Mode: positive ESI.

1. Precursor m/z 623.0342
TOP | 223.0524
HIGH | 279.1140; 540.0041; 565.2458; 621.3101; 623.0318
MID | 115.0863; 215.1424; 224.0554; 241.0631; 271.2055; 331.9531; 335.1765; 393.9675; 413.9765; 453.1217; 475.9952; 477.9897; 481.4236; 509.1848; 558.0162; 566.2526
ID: Unknown. Retention 19.1 min.

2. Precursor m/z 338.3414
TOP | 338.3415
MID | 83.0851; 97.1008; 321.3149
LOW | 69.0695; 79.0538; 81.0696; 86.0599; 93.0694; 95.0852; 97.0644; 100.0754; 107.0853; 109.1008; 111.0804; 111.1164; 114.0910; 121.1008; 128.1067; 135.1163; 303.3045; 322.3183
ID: Ion formula C22H44NO+; adduct and structure open. Likely class: Fatty Acyls. Possibly formed in the source. Retention 19.1 min.
Peak formulas, by exact mass: 69.0695 C5H9+; 79.0538 C6H7+; 81.0696 C6H9+; 83.0851 C6H11+; 86.0599 C4H8NO+; 93.0694 C7H9+; 95.0852 C7H11+; 97.0644 C6H9O+; 97.1008 C7H13+; 100.0754 C5H10NO+; 107.0853 C8H11+; 109.1008 C8H13+; 111.0804 C7H11O+; 111.1164 C8H15+; 114.0910 C6H12NO+; 121.1008 C9H13+; 128.1067 C7H14NO+; 135.1163 C10H15+; 303.3045 C22H39+ (loss of H2O + NH3); 321.3149 C22H41O+ (loss of NH3); 338.3415 C22H44NO+ (precursor)

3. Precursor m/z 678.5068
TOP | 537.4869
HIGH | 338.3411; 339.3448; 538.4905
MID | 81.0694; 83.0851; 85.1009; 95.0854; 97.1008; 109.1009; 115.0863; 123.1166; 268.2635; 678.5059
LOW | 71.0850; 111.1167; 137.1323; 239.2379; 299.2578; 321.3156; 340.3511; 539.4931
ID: Lipid: PE 31:0 (C36H72NO8P, [M+H]+). Retention 19.1 min.
Peak formulas, by exact mass: 71.0850 C5H11+; 81.0694 C6H9+; 83.0851 C6H11+; 85.1009 C6H13+; 95.0854 C7H11+; 97.1008 C7H13+; 109.1009 C8H13+; 111.1167 C8H15+; 123.1166 C9H15+; 137.1323 C10H17+; 268.2635 C17H34NO+; 299.2578 C18H35O3+; 321.3156 C22H41O+; 338.3411 C22H44NO+; 537.4869 C34H65O4+ (loss of C2H8NO4P); 678.5059 C36H73NO8P+ (precursor)

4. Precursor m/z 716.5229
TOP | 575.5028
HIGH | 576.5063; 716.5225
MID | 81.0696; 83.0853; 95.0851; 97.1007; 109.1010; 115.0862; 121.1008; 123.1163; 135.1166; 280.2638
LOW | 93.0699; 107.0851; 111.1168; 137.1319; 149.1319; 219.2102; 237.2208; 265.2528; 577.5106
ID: Fragments are those of a phosphatidylethanolamine. Mass fits PE 34:2, C39H74NO8P, as [M+H]+. Retention 19.1 min.
Peak formulas, by exact mass: 81.0696 C6H9+; 83.0853 C6H11+; 93.0699 C7H9+; 95.0851 C7H11+; 97.1007 C7H13+; 107.0851 C8H11+; 109.1010 C8H13+; 111.1168 C8H15+; 121.1008 C9H13+; 123.1163 C9H15+; 135.1166 C10H15+; 137.1319 C10H17+; 149.1319 C11H17+; 219.2102 C16H27+; 237.2208 C16H29O+; 265.2528 C18H33O+; 280.2638 C18H34NO+; 575.5028 C37H67O4+ (loss of C2H8NO4P); 716.5225 C39H75NO8P+ (precursor)

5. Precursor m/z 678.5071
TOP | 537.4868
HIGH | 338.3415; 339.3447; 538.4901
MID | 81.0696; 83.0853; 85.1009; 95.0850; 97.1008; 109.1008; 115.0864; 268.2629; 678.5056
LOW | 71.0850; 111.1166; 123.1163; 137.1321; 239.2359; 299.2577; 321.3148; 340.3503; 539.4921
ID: Level 3: PE 31:0 | C36H72NO8P | [M+H]+. Sum composition; the individual chains are not resolved. Retention 19.1 min.
Peak formulas, by exact mass: 71.0850 C5H11+; 81.0696 C6H9+; 83.0853 C6H11+; 85.1009 C6H13+; 95.0850 C7H11+; 97.1008 C7H13+; 109.1008 C8H13+; 111.1166 C8H15+; 123.1163 C9H15+; 137.1321 C10H17+; 239.2359 C16H31O+; 268.2629 C17H34NO+; 299.2577 C18H35O3+; 321.3148 C22H41O+; 338.3415 C22H44NO+; 537.4868 C34H65O4+ (loss of C2H8NO4P); 678.5056 C36H73NO8P+ (precursor)

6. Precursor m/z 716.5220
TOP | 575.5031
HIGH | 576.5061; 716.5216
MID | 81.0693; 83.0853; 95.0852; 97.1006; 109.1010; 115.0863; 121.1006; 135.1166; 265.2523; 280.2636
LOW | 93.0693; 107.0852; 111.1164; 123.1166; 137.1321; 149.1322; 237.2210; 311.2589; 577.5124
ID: Fragments are those of a phosphatidylethanolamine. Mass fits PE 34:2, C39H74NO8P, as [M+H]+. Retention 19.1 min.
Peak formulas, by exact mass: 81.0693 C6H9+; 83.0853 C6H11+; 93.0693 C7H9+; 95.0852 C7H11+; 97.1006 C7H13+; 107.0852 C8H11+; 109.1010 C8H13+; 111.1164 C8H15+; 121.1006 C9H13+; 123.1166 C9H15+; 135.1166 C10H15+; 137.1321 C10H17+; 149.1322 C11H17+; 237.2210 C16H29O+; 265.2523 C18H33O+; 280.2636 C18H34NO+; 311.2589 C19H35O3+; 575.5031 C37H67O4+ (loss of C2H8NO4P); 716.5216 C39H75NO8P+ (precursor)

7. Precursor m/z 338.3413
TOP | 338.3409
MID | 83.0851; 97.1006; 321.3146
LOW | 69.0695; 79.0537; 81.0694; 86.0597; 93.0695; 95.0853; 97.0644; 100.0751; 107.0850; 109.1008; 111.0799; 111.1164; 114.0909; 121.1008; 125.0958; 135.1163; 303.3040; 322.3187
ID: Ion formula C22H44NO+; adduct and structure open. Possibly formed in the source. Retention 19.2 min.
Peak formulas, by exact mass: 69.0695 C5H9+; 79.0537 C6H7+; 81.0694 C6H9+; 83.0851 C6H11+; 86.0597 C4H8NO+; 93.0695 C7H9+; 95.0853 C7H11+; 97.0644 C6H9O+; 97.1006 C7H13+; 100.0751 C5H10NO+; 107.0850 C8H11+; 109.1008 C8H13+; 111.0799 C7H11O+; 111.1164 C8H15+; 114.0909 C6H12NO+; 121.1008 C9H13+; 125.0958 C8H13O+; 135.1163 C10H15+; 303.3040 C22H39+ (loss of H2O + NH3); 321.3146 C22H41O+ (loss of NH3); 338.3409 C22H44NO+ (precursor)

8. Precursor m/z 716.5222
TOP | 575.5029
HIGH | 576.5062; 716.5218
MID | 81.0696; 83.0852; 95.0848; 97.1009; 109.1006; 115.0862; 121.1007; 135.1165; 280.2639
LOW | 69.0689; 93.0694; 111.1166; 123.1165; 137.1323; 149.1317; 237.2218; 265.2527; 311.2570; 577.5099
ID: phosphatidylethanolamine; PE 34:2; C39H74NO8P; [M+H]+. Retention 19.2 min.
Peak formulas, by exact mass: 69.0689 C5H9+; 81.0696 C6H9+; 83.0852 C6H11+; 93.0694 C7H9+; 95.0848 C7H11+; 97.1009 C7H13+; 109.1006 C8H13+; 111.1166 C8H15+; 121.1007 C9H13+; 123.1165 C9H15+; 135.1165 C10H15+; 137.1323 C10H17+; 149.1317 C11H17+; 237.2218 C16H29O+; 265.2527 C18H33O+; 280.2639 C18H34NO+; 311.2570 C19H35O3+; 575.5029 C37H67O4+ (loss of C2H8NO4P); 716.5218 C39H75NO8P+ (precursor)

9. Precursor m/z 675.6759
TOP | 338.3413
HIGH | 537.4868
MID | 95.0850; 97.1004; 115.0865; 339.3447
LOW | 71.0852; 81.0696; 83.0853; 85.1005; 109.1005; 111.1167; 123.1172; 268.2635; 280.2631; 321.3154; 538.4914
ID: Ion formula C44H87N2O2+; adduct and structure open. Retention 19.2 min.
Peak formulas, by exact mass: 71.0852 C5H11+; 81.0696 C6H9+; 83.0853 C6H11+; 85.1005 C6H13+; 95.0850 C7H11+; 97.1004 C7H13+; 109.1005 C8H13+; 111.1167 C8H15+; 115.0865 C5H11N2O+; 123.1172 C9H15+; 268.2635 C17H34NO+; 280.2631 C18H34NO+; 321.3154 C22H41O+; 338.3413 C22H44NO+

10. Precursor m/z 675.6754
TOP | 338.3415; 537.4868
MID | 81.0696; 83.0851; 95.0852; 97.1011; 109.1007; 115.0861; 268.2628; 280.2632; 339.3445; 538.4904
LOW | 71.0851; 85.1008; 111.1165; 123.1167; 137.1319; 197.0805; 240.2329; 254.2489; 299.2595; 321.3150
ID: Ion formula C44H87N2O2+; adduct and structure open. Retention 19.2 min.
Peak formulas, by exact mass: 71.0851 C5H11+; 81.0696 C6H9+; 83.0851 C6H11+; 85.1008 C6H13+; 95.0852 C7H11+; 97.1011 C7H13+; 109.1007 C8H13+; 111.1165 C8H15+; 115.0861 C5H11N2O+; 123.1167 C9H15+; 137.1319 C10H17+; 240.2329 C15H30NO+; 268.2628 C17H34NO+; 280.2632 C18H34NO+; 321.3150 C22H41O+; 338.3415 C22H44NO+

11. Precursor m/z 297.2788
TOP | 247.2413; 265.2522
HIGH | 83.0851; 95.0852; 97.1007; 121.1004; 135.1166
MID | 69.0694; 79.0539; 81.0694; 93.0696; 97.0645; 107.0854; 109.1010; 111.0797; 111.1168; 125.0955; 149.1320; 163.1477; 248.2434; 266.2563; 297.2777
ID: Ion formula C19H37O2+; adduct and structure open. Likely class: Fatty Acyls. Retention 19.2 min.
Peak formulas, by exact mass: 69.0694 C5H9+; 79.0539 C6H7+; 81.0694 C6H9+; 83.0851 C6H11+; 93.0696 C7H9+; 95.0852 C7H11+; 97.0645 C6H9O+; 97.1007 C7H13+; 107.0854 C8H11+ (loss of C11H26O2); 109.1010 C8H13+ (loss of C11H24O2); 111.0797 C7H11O+ (loss of C12H26O); 111.1168 C8H15+ (loss of C11H22O2); 121.1004 C9H13+ (loss of C10H24O2); 125.0955 C8H13O+ (loss of C11H24O); 135.1166 C10H15+ (loss of C9H22O2); 149.1320 C11H17+ (loss of C8H20O2); 163.1477 C12H19+ (loss of C7H18O2); 247.2413 C18H31+ (loss of CH6O2); 265.2522 C18H33O+ (loss of CH4O); 297.2777 C19H37O2+ (precursor)

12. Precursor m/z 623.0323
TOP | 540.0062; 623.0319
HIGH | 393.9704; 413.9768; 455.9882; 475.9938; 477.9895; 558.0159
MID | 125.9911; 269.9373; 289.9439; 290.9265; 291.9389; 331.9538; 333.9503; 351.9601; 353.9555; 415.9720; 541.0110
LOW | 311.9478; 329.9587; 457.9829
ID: Unassigned. Retention 19.3 min.

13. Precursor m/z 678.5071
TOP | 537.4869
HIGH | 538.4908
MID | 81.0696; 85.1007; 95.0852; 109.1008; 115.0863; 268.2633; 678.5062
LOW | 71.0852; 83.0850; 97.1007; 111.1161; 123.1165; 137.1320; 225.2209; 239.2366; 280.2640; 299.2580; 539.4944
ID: PE 31:0, C36H72NO8P, [M+H]+; phosphatidylethanolamine by its class-specific fragments. Retention 19.3 min.
Peak formulas, by exact mass: 71.0852 C5H11+; 81.0696 C6H9+; 83.0850 C6H11+; 85.1007 C6H13+; 95.0852 C7H11+; 97.1007 C7H13+; 109.1008 C8H13+; 111.1161 C8H15+; 123.1165 C9H15+; 137.1320 C10H17+; 225.2209 C15H29O+; 239.2366 C16H31O+; 268.2633 C17H34NO+; 280.2640 C18H34NO+; 299.2580 C18H35O3+; 537.4869 C34H65O4+ (loss of C2H8NO4P); 678.5062 C36H73NO8P+ (precursor)

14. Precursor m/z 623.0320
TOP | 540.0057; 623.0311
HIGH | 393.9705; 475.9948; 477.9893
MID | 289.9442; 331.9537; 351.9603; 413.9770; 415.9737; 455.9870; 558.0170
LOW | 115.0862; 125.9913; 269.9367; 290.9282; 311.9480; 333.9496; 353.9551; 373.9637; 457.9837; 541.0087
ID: No annotation. Retention 19.3 min.

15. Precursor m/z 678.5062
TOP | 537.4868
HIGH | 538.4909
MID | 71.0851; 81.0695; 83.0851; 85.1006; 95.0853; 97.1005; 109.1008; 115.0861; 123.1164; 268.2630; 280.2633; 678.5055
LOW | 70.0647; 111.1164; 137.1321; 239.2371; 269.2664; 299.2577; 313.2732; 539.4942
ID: Fragments are those of a phosphatidylethanolamine. Mass fits PE 31:0, C36H72NO8P, as [M+H]+. Retention 19.3 min.
Peak formulas, by exact mass: 70.0647 C4H8N+; 71.0851 C5H11+; 81.0695 C6H9+; 83.0851 C6H11+; 85.1006 C6H13+; 95.0853 C7H11+; 97.1005 C7H13+; 109.1008 C8H13+; 111.1164 C8H15+; 123.1164 C9H15+; 137.1321 C10H17+; 239.2371 C16H31O+; 268.2630 C17H34NO+; 280.2633 C18H34NO+; 299.2577 C18H35O3+; 313.2732 C19H37O3+; 537.4868 C34H65O4+ (loss of C2H8NO4P); 678.5055 C36H73NO8P+ (precursor)

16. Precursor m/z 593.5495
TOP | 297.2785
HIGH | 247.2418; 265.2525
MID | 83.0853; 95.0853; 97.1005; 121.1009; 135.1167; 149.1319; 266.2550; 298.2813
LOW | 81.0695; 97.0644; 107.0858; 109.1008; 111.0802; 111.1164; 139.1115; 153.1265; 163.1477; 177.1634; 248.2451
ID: Ion formula C38H73O4+; adduct and structure open. Retention 19.3 min.
Peak formulas, by exact mass: 81.0695 C6H9+; 83.0853 C6H11+; 95.0853 C7H11+; 97.0644 C6H9O+; 97.1005 C7H13+; 107.0858 C8H11+; 109.1008 C8H13+; 111.0802 C7H11O+; 111.1164 C8H15+; 121.1009 C9H13+; 135.1167 C10H15+; 139.1115 C9H15O+; 149.1319 C11H17+; 153.1265 C10H17O+; 163.1477 C12H19+; 177.1634 C13H21+; 247.2418 C18H31+; 265.2525 C18H33O+; 297.2785 C19H37O2+

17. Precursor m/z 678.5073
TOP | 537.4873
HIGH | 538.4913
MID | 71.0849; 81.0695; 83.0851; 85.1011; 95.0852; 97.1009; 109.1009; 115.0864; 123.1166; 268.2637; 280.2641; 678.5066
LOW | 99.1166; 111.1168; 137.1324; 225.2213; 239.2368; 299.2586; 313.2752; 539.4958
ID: phosphatidylethanolamine; PE 31:0; C36H72NO8P; [M+H]+. Retention 19.3 min.
Peak formulas, by exact mass: 71.0849 C5H11+; 81.0695 C6H9+; 83.0851 C6H11+; 85.1011 C6H13+; 95.0852 C7H11+; 97.1009 C7H13+; 99.1166 C7H15+; 109.1009 C8H13+; 111.1168 C8H15+; 123.1166 C9H15+; 137.1324 C10H17+; 225.2213 C15H29O+; 239.2368 C16H31O+; 268.2637 C17H34NO+; 280.2641 C18H34NO+; 299.2586 C18H35O3+; 537.4873 C34H65O4+ (loss of C2H8NO4P); 678.5066 C36H73NO8P+ (precursor)

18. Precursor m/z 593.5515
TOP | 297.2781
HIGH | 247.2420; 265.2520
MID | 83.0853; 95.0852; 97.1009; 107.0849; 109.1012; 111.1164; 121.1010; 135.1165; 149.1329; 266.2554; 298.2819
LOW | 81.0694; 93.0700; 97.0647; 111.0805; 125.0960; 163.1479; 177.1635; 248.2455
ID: Ion formula C38H73O4+; adduct and structure open. Likely class: Fatty Acyls. Retention 19.3 min.
Peak formulas, by exact mass: 81.0694 C6H9+; 83.0853 C6H11+; 93.0700 C7H9+; 95.0852 C7H11+; 97.0647 C6H9O+; 97.1009 C7H13+; 107.0849 C8H11+; 109.1012 C8H13+; 111.0805 C7H11O+; 111.1164 C8H15+; 121.1010 C9H13+; 125.0960 C8H13O+; 135.1165 C10H15+; 149.1329 C11H17+; 163.1479 C12H19+; 177.1635 C13H21+; 247.2420 C18H31+; 265.2520 C18H33O+; 297.2781 C19H37O2+

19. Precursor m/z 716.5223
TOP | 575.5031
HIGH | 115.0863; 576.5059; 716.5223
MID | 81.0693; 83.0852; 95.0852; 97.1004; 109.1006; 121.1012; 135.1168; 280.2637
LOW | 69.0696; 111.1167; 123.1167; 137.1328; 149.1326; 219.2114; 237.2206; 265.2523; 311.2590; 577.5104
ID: phosphatidylethanolamine; PE 34:2; C39H74NO8P; [M+H]+. Retention 19.3 min.
Peak formulas, by exact mass: 69.0696 C5H9+; 81.0693 C6H9+; 83.0852 C6H11+; 95.0852 C7H11+; 97.1004 C7H13+; 109.1006 C8H13+; 111.1167 C8H15+; 121.1012 C9H13+; 123.1167 C9H15+; 135.1168 C10H15+; 137.1328 C10H17+; 149.1326 C11H17+; 237.2206 C16H29O+; 265.2523 C18H33O+; 280.2637 C18H34NO+; 575.5031 C37H67O4+ (loss of C2H8NO4P); 716.5223 C39H75NO8P+ (precursor)

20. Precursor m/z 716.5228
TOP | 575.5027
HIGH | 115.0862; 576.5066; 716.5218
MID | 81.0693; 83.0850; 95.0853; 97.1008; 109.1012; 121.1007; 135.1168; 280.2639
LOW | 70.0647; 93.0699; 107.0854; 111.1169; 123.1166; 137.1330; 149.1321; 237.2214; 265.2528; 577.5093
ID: [M+H]+ of PE 34:2, C39H74NO8P (rule-based lipid annotation). Retention 19.4 min.
Peak formulas, by exact mass: 70.0647 C4H8N+; 81.0693 C6H9+; 83.0850 C6H11+; 93.0699 C7H9+; 95.0853 C7H11+; 97.1008 C7H13+; 107.0854 C8H11+; 109.1012 C8H13+; 111.1169 C8H15+; 121.1007 C9H13+; 123.1166 C9H15+; 135.1168 C10H15+; 137.1330 C10H17+; 149.1321 C11H17+; 237.2214 C16H29O+; 265.2528 C18H33O+; 280.2639 C18H34NO+; 575.5027 C37H67O4+ (loss of C2H8NO4P); 716.5218 C39H75NO8P+ (precursor)

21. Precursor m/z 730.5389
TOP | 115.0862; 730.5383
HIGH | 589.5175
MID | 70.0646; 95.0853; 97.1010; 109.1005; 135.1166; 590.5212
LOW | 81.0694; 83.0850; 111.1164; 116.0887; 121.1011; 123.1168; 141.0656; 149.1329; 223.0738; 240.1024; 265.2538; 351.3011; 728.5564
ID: [M+H]+ of PE 35:2, C40H76NO8P (rule-based lipid annotation). Retention 19.4 min.
Peak formulas, by exact mass: 70.0646 C4H8N+; 81.0694 C6H9+; 83.0850 C6H11+; 95.0853 C7H11+; 97.1010 C7H13+; 109.1005 C8H13+; 111.1164 C8H15+; 121.1011 C9H13+; 123.1168 C9H15+; 135.1166 C10H15+; 149.1329 C11H17+; 223.0738 C15H11O2+; 240.1024 C15H14NO2+; 351.3011 C19H44O3P+; 589.5175 C38H69O4+ (loss of C2H8NO4P); 730.5383 C40H77NO8P+ (precursor)

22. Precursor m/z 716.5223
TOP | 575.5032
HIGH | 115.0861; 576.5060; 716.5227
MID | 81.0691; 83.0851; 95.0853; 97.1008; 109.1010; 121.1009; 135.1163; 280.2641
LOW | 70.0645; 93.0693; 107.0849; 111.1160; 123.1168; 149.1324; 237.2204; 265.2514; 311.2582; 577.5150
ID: Fragments are those of a phosphatidylethanolamine. Mass fits PE 34:2, C39H74NO8P, as [M+H]+. Retention 19.4 min.
Peak formulas, by exact mass: 70.0645 C4H8N+; 81.0691 C6H9+; 83.0851 C6H11+; 93.0693 C7H9+; 95.0853 C7H11+; 97.1008 C7H13+; 107.0849 C8H11+; 109.1010 C8H13+; 111.1160 C8H15+; 121.1009 C9H13+; 123.1168 C9H15+; 135.1163 C10H15+; 149.1324 C11H17+; 237.2204 C16H29O+; 265.2514 C18H33O+; 280.2641 C18H34NO+; 311.2582 C19H35O3+; 575.5032 C37H67O4+ (loss of C2H8NO4P); 577.5150 C37H69O4+ (loss of C2H6NO4P); 716.5227 C39H75NO8P+ (precursor)

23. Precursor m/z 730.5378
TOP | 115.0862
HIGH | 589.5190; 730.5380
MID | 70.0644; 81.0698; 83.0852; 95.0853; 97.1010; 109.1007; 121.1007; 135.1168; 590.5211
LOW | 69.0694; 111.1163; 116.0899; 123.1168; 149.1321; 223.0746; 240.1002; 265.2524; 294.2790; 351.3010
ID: PE 35:2, C40H76NO8P, [M+H]+; phosphatidylethanolamine by its class-specific fragments. Sum composition; the individual chains are not resolved. Retention 19.4 min.
Peak formulas, by exact mass: 69.0694 C5H9+; 70.0644 C4H8N+; 81.0698 C6H9+; 83.0852 C6H11+; 95.0853 C7H11+; 97.1010 C7H13+; 109.1007 C8H13+; 111.1163 C8H15+; 121.1007 C9H13+; 123.1168 C9H15+; 135.1168 C10H15+; 149.1321 C11H17+; 223.0746 C15H11O2+; 265.2524 C18H33O+; 294.2790 C19H36NO+; 351.3010 C19H44O3P+; 589.5190 C38H69O4+ (loss of C2H8NO4P); 730.5380 C40H77NO8P+ (precursor)

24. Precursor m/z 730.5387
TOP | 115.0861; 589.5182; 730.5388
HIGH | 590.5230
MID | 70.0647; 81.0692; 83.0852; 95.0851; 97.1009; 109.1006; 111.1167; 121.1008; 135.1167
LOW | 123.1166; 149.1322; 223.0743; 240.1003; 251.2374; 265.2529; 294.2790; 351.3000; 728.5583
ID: Fragments are those of a phosphatidylethanolamine. Mass fits PE 35:2, C40H76NO8P, as [M+H]+. Only the total of carbons and double bonds is known. Retention 19.4 min.
Peak formulas, by exact mass: 70.0647 C4H8N+; 81.0692 C6H9+; 83.0852 C6H11+; 95.0851 C7H11+; 97.1009 C7H13+; 109.1006 C8H13+; 111.1167 C8H15+; 121.1008 C9H13+; 123.1166 C9H15+; 135.1167 C10H15+; 149.1322 C11H17+; 223.0743 C15H11O2+; 240.1003 C15H14NO2+; 251.2374 C17H31O+; 265.2529 C18H33O+; 294.2790 C19H36NO+; 351.3000 C19H44O3P+; 589.5182 C38H69O4+ (loss of C2H8NO4P); 730.5388 C40H77NO8P+ (precursor)

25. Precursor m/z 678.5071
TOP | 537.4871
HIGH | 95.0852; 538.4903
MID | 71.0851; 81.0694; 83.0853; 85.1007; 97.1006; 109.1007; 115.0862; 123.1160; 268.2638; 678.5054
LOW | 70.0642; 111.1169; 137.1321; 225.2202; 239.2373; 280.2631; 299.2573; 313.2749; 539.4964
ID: Lipid: PE 31:0 (C36H72NO8P, [M+H]+). Retention 19.5 min.
Peak formulas, by exact mass: 70.0642 C4H8N+; 71.0851 C5H11+; 81.0694 C6H9+; 83.0853 C6H11+; 85.1007 C6H13+; 95.0852 C7H11+; 97.1006 C7H13+; 109.1007 C8H13+; 111.1169 C8H15+; 123.1160 C9H15+; 137.1321 C10H17+; 225.2202 C15H29O+; 239.2373 C16H31O+; 268.2638 C17H34NO+; 280.2631 C18H34NO+; 299.2573 C18H35O3+; 537.4871 C34H65O4+ (loss of C2H8NO4P); 678.5054 C36H73NO8P+ (precursor)

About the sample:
Species: Vibrio coralliilyticus
Instrument: impact II
Study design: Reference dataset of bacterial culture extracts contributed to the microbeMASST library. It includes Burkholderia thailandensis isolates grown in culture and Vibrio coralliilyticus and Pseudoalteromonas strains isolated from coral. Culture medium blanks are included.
Extract: fresh (wet) material
Material: bacterial culture from coral isolate
